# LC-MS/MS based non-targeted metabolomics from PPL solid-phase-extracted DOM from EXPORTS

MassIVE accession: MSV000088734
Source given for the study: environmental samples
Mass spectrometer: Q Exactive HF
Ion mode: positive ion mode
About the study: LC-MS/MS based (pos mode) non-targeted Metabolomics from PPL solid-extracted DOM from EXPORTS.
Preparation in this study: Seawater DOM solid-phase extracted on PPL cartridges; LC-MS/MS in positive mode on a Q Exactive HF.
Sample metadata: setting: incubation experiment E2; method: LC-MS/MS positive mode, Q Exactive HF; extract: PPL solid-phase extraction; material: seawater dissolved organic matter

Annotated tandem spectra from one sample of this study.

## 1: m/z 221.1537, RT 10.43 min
+++ (above 50% of base peak): [111.081 [C7H11O+] 121.065 [C8H9O+] 175.149 [C13H19+] 193.159 [C13H21O+] 221.154 [precursor]]
++ (15-50%): [57.071 [C4H9+] 83.086 [C6H11+] 109.102 [C8H13+] 137.096 [C9H13O+] 153.091 [C9H13O2+]]
The ion is C14H21O2+. Estimated probability 1.00.

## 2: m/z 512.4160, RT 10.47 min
+++ (above 50% of base peak): [89.060 [C4H9O2+]]
++ (15-50%): [57.071 [C4H9+] 71.086 [C5H11+] 74.097 85.102 [C6H13+] 133.086 [C6H13O3+]]
+ (below 15%): [73.065 [C4H9O+] 117.091 [C6H13O2+] 177.112 [C8H17O4+] 183.163]
The ion is C26H58NO8+. Class: Organooxygen compounds. Estimated probability 1.00.

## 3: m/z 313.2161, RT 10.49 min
+++ (above 50% of base peak): [147.117 [C11H15+] 169.101 [C13H13+] 211.148 [C16H19+] 225.164 [C17H21+] 267.211 [C20H27+]]
++ (15-50%): [69.071 [C5H9+] 115.076 [C6H11O2+] 171.117 [C13H15+] 173.133 [C13H17+] 197.133 [C15H17+]]
The ion is C21H29O2+. Class: Prenol lipids. Estimated probability 1.00.

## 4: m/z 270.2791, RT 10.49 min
+++ (above 50% of base peak): [270.279 [precursor]]
++ (15-50%): [158.154 [C9H20NO+]]
+ (below 15%): [57.071 [C4H9+] 60.045 [C2H6NO+] 71.086 [C5H11+] 88.076 [C4H10NO+] 102.092 [C5H12NO+] 214.217 217.248]
C17H36NO+; most likely C17H35NO as [M+H]+. No structure assigned. Estimated probability 0.99.
Structure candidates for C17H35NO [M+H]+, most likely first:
N-(2-ethylhexyl)-3,5,5-trimethylhexanamide, CCCCC(CC)CNC(=O)CC(C)CC(C)(C)C, p=0.15
CCCCCCCCNC(=O)CC(C)CC(C)(C)C (in silico), p=0.03
other, p=0.82

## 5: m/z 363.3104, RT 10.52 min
+++ (above 50% of base peak): [89.060]
++ (15-50%): [57.071 [C4H9+] 71.086 [C5H11+] 85.102 [C6H13+] 133.086]
+ (below 15%): [73.065 [C4H9O+] 107.071 [C4H11O3+] 195.123 [C8H19O5+]]
Neutral formula C20H42O5 ([M+H]+); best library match 3,6,9,12-Tetraoxatetracosan-1-ol, SMILES C(COCCOCCOCCCCCCCCCCCC)OCCO. Branching and double-bond position are not determined by this spectrum.

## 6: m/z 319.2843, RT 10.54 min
+++ (above 50% of base peak): [89.060]
++ (15-50%): [57.071 [C4H9+] 71.086 [C5H11+] 85.102 [C6H13+]]
+ (below 15%): [69.070 97.102 [C7H13+] 107.071 [C4H11O3+] 130.086 133.086 151.097 [C6H15O4+]]
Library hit: Triethylene Glycol Monododecyl Ether; C18H38O4; [M+H]+; CCCCCCCCCCCCOCCOCCOCCO. Chain isomers are possible.

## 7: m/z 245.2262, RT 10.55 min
+++ (above 50% of base peak): [245.226 [precursor]]
++ (15-50%): [81.070 [C6H9+] 93.070 [C7H9+] 95.086 [C7H11+] 119.086 [C9H11+] 121.101 [C9H13+] 133.101 [C10H13+] 147.117 [C11H15+] 161.133 [C12H17+] 175.148 [C13H19+]]
The ion is C18H29+. Estimated probability 1.00.
Structure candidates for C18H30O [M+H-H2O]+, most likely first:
octadeca-7,9,12,15-tetraen-6-ol, CCC=CCC=CCC=CC=CC(O)CCCCC, p=0.44
octadeca-3,6,10,12-tetraen-9-ol, CCC=CCC=CCC(O)C=CC=CCCCCC, p=0.06
octadeca-4,6,9,12-tetraen-3-ol, CCCCCC=CCC=CCC=CC=CC(O)CC, p=0.04
other, p=0.46

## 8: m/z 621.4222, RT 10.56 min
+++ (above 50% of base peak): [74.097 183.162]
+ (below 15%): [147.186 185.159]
No confident match or formula.

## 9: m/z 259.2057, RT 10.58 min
+++ (above 50% of base peak): [203.143 [C14H19O+] 259.205 [precursor]]
++ (15-50%): [147.080 [C10H11O+] 161.096 [C11H13O+]]
+ (below 15%): [57.071 [C4H9+] 83.050 [C5H7O+] 95.086 [C7H11+] 97.102 [C7H13+] 133.101 [C10H13+] 175.148 [C13H19+]]
The ion is C18H27O+. Estimated probability 0.99.

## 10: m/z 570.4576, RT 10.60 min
+++ (above 50% of base peak): [89.060 [C4H9O2+]]
++ (15-50%): [74.097 133.086 [C6H13O3+]]
+ (below 15%): [87.045 132.055 177.112 [C8H17O4+] 371.228]
C29H64NO9+; most likely C29H60O9 as [M+NH4]+. No structure assigned. Class: Organooxygen compounds. Estimated probability 0.94.
Structure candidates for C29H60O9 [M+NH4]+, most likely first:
CCCCCCCCCCCC(C)OCCOCCOCCOCCOCCOCCOCCOCCO, p=0.26
CCCCCCCCCCCCCOCCOCCOCCOCCOCCOCCOCCOCCO, p=0.14
CCCCCCCCCCC(CC)OCCOCCOCCOCCOCCOCCOCCOCCO (in silico), p=0.04
CCCCCCC(CCCCCC)OCCOCCOCCOCCOCCOCCOCCOCCO (in silico), p=0.03
other, p=0.53

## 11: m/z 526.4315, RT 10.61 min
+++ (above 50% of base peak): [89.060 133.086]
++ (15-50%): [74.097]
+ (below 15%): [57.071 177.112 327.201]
C27H60NO8+; most likely C27H56O8 as [M+NH4]+. No structure assigned. Class: Organooxygen compounds. Estimated probability 0.97.
Structure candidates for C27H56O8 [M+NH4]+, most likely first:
CCCCCCCCCCCCCOCCOCCOCCOCCOCCOCCOCCO, p=0.19
CCCCCCCCCCCC(C)OCCOCCOCCOCCOCCOCCOCCO (in silico), p=0.10
other, p=0.71

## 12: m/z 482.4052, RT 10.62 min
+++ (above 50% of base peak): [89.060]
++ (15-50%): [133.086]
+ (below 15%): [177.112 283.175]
C25H56NO7+; most likely C25H52O7 as [M+NH4]+. No structure assigned. Class: Organooxygen compounds. Estimated probability 0.92.
Structure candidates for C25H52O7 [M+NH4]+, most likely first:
CCCCCCCCCCCCCOCCOCCOCCOCCOCCOCCO, p=0.21
CCCCCCCCCCCC(C)OCCOCCOCCOCCOCCOCCO (in silico), p=0.12
CC(C)CCCCCCCCCCOCCOCCOCCOCCOCCOCCO, p=0.03
other, p=0.64

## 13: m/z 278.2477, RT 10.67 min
+++ (above 50% of base peak): [67.055 [C5H7+] 81.070 [C6H9+] 95.086 [C7H11+]]
++ (15-50%): [93.070 [C7H9+] 107.086 [C8H11+] 109.102 [C8H13+] 121.101 [C9H13+] 123.117 [C9H15+] 243.211 [C18H27+] 261.221 [C18H29O+]]
The ion is C18H32NO+. Class: Fatty Acyls. Estimated probability 0.98.

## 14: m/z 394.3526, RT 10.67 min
+++ (above 50% of base peak): [89.060]
++ (15-50%): [133.086 195.123 [C8H19O5+]]
+ (below 15%): [57.071 [C4H9+] 71.086 74.097 107.071 [C4H11O3+] 151.097 [C6H15O4+] 177.113]
C21H48NO5+; most likely C21H44O5 as [M+NH4]+. No structure assigned. Class: Organooxygen compounds. Estimated probability 0.98.
Structure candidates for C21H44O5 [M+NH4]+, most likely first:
2-[2-[2-(2-tridecoxyethoxy)ethoxy]ethoxy]ethanol, CCCCCCCCCCCCCOCCOCCOCCOCCO, p=0.13
2-[2-[2-(2-tridecan-7-yloxyethoxy)ethoxy]ethoxy]ethanol, CCCCCCC(CCCCCC)OCCOCCOCCOCCO, p=0.06
CCCCCCCCCCCC(C)OCCOCCOCCOCCO (in silico), p=0.04
other, p=0.77

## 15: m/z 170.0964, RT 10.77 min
+++ (above 50% of base peak): [170.096 [precursor]]
+ (below 15%): [57.071 92.050 [C6H6N+] 93.058 [C6H7N+•] 98.861 114.128]
The ion is C12H12N+. Class: Benzene and substituted derivatives. Estimated probability 1.00.

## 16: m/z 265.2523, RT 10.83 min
+++ (above 50% of base peak): [69.071 [C5H9+] 81.070 [C6H9+] 83.086 [C6H11+] 95.086 [C7H11+] 97.102 [C7H13+] 265.252 [precursor]]
++ (15-50%): [55.055 [C4H7+] 109.101 [C8H13+] 121.101 [C9H13+] 135.117 [C10H15+]]
The ion is C18H33O+. Class: Fatty Acyls. Estimated probability 1.00.

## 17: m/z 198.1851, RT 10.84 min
+++ (above 50% of base peak): [69.071 [C5H9+] 83.086 [C6H11+] 97.102 [C7H13+] 163.148 [C12H19+] 198.186 [precursor]]
++ (15-50%): [55.055 [C4H7+] 57.071 [C4H9+] 81.070 [C6H9+] 107.086 [C8H11+] 181.159 [C12H21O+]]
The ion is C12H24NO+. Class: Fatty Acyls. Estimated probability 1.00.

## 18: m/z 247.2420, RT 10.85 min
+++ (above 50% of base peak): [81.070 [C6H9+] 93.070 [C7H9+] 95.086 [C7H11+] 107.086 [C8H11+] 121.101 [C9H13+] 135.117 [C10H15+] 149.133 [C11H17+] 247.242 [precursor]]
++ (15-50%): [67.055 [C5H7+] 109.102 [C8H13+]]
The ion is C18H31+. Estimated probability 1.00.

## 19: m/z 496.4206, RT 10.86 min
+++ (above 50% of base peak): [89.060]
++ (15-50%): [133.086]
+ (below 15%): [74.097 130.086 177.112 283.175 [C12H27O7+]]
C26H58NO7+; most likely C26H54O7 as [M+NH4]+. No structure assigned. Class: Organooxygen compounds. Estimated probability 0.91.
Structure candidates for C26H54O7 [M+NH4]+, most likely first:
3,6,9,12,15,18-Hexaoxadotriacontan-1-ol, CCCCCCCCCCCCCCOCCOCCOCCOCCOCCOCCO, p=0.30
CCCCCCCCCCCCC(C)OCCOCCOCCOCCOCCOCCO (in silico), p=0.07
other, p=0.63

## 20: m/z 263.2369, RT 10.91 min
+++ (above 50% of base peak): [67.055 [C5H7+] 81.070 [C6H9+] 95.086 [C7H11+] 109.102 [C8H13+] 263.237 [precursor]]
++ (15-50%): [93.070 [C7H9+] 121.101 [C9H13+] 123.117 [C9H15+] 133.101 [C10H13+] 245.226 [C18H29+]]
The ion is C18H31O+. Class: Fatty Acyls. Estimated probability 1.00.

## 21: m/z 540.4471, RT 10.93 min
+++ (above 50% of base peak): [74.097 89.060 154.123 [C9H16NO+] 171.149]
++ (15-50%): [57.071 [C4H9+] 133.086]
+ (below 15%): [71.086 [C5H11+] 85.102 [C6H13+] 109.101 [C8H13+] 435.395]
The ion is C28H62NO8+. Estimated probability 0.93.

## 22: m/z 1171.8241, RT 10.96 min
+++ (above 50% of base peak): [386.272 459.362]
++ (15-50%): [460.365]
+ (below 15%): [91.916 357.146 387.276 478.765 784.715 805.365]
Not annotated.

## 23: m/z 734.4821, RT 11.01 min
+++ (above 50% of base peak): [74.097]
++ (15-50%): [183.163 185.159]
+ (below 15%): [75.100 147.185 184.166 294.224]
Unknown.

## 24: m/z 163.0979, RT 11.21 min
+++ (above 50% of base peak): [54.035 [C3H4N+] 81.045 [C4H5N2+] 122.072 [C6H8N3+] 163.098 [precursor]]
++ (15-50%): [136.087 [C7H10N3+]]
+ (below 15%): [82.053 94.959 95.061 [C5H7N2+] 123.080]
The ion is C8H11N4+. Estimated probability 1.00.

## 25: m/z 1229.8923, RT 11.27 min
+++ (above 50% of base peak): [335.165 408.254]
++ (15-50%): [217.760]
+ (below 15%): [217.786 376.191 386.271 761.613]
Unassigned.

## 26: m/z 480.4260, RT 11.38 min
+++ (above 50% of base peak): [89.060]
++ (15-50%): [57.071 [C4H9+] 71.086 [C5H11+] 74.097 85.102 [C6H13+] 133.086]
+ (below 15%): [73.065 [C4H9O+] 177.113 239.149 303.323]
The ion is C26H58NO6+. Class: Organooxygen compounds. Estimated probability 0.98.

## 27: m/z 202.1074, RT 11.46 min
+++ (above 50% of base peak): [73.029 [C3H5O2+]]
++ (15-50%): [130.086 [C6H12NO2+] 202.107 [precursor]]
+ (below 15%): [84.081 161.082]
The ion is C9H16NO4+. Estimated probability 0.99.

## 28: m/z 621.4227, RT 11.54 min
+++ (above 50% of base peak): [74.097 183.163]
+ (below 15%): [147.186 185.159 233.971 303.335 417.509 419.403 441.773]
Unassigned.

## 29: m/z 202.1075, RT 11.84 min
+++ (above 50% of base peak): [73.029 [C3H5O2+]]
++ (15-50%): [130.086 [C6H12NO2+] 202.107 [precursor]]
The ion is C9H16NO4+. Class: Carboxylic acids and derivatives. Estimated probability 0.99.

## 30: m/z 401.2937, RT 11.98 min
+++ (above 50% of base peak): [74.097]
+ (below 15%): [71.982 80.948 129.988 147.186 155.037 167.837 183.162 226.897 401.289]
Unassigned.

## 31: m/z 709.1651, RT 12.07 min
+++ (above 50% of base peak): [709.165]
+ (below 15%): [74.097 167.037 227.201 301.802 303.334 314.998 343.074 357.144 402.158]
No confident match or formula.

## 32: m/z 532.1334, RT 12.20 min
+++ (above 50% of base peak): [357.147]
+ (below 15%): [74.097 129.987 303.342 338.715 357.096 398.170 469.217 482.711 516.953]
Unknown.

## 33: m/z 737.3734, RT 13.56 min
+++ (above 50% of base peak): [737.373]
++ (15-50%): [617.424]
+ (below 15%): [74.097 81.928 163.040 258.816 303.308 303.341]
Unknown.

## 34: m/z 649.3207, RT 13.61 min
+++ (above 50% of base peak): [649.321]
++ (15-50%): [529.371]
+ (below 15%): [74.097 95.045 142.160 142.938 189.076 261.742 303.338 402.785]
No annotation.

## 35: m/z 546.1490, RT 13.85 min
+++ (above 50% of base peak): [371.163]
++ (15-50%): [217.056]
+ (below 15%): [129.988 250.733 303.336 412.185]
Unknown.

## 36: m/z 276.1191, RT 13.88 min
+++ (above 50% of base peak): [73.029 [C3H5O2+] 276.119 [precursor]]
++ (15-50%): [72.045 [C3H6NO+]]
+ (below 15%): [55.026 87.056 90.055 [C3H8NO2+] 164.811 204.098 221.892 230.113]
The ion is C10H18N3O6+. Estimated probability 0.96.

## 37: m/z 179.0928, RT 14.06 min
+++ (above 50% of base peak): [137.082 [C6H9N4+]]
++ (15-50%): [95.061 [C5H7N2+]]
+ (below 15%): [56.014 68.050 [C4H6N+] 97.040 [C4H5N2O+] 110.072 120.056 [C6H6N3+] 161.082 179.093 [precursor]]
The ion is C8H11N4O+. Estimated probability 1.00.

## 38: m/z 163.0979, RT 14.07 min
+++ (above 50% of base peak): [54.035 [C3H4N+] 81.045 [C4H5N2+] 122.072 [C6H8N3+]]
++ (15-50%): [163.098 [precursor]]
+ (below 15%): [82.053 95.061 121.065 123.079 136.087 [C7H10N3+] 140.082]
The ion is C8H11N4+. Estimated probability 1.00.
